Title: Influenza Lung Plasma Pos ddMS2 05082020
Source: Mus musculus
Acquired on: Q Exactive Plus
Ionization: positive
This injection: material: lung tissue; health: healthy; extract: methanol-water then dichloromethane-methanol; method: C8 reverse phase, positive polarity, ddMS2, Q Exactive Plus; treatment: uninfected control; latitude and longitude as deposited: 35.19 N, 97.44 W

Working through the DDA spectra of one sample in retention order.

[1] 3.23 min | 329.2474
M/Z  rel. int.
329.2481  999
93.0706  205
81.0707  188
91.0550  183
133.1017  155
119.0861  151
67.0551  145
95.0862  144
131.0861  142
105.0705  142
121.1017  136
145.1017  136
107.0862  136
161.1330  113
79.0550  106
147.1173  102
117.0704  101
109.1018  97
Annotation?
Ion formula C22H33O2+; adduct and structure open. (p = 1.00).
Peak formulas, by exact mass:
- 67.0551 = C5H7+
- 79.0550 = C6H7+
- 81.0707 = C6H9+
- 91.0550 = C7H7+
- 93.0706 = C7H9+
- 95.0862 = C7H11+
- 105.0705 = C8H9+
- 107.0862 = C8H11+
- 109.1018 = C8H13+
- 117.0704 = C9H9+
- 119.0861 = C9H11+
- 121.1017 = C9H13+
- 131.0861 = C10H11+
- 133.1017 = C10H13+
- 145.1017 = C11H13+
- 147.1173 = C11H15+
- 161.1330 = C12H17+
- 329.2481 = precursor

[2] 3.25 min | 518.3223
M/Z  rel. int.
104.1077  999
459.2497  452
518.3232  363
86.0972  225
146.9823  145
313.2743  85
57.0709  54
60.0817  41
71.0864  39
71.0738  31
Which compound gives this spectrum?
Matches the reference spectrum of LPC 16:0: C24H50NO7P, ion [M+Na]+. Branching and the place of the chain on the backbone are not determined. Compound class: lysophosphatidylcholine.
Peak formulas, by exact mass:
- 57.0709 = C4H9+
- 60.0817 = C3H10N+
- 71.0864 = C5H11+
- 86.0972 = C5H12N+
- 104.1077 = C5H14NO+
- 146.9823 = C2H5NaO4P+
- 459.2497 = C21H41NaO7P+
- 518.3232 = precursor

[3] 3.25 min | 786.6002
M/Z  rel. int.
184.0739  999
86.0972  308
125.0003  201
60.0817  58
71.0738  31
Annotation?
PC 36:2, C44H84NO8P, [M+H]+; phosphatidylcholine by its class-specific fragments.
Peak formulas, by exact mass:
- 60.0817 = C3H10N+
- 86.0972 = C5H12N+
- 125.0003 = C2H6O4P+
- 184.0739 = C5H15NO4P+
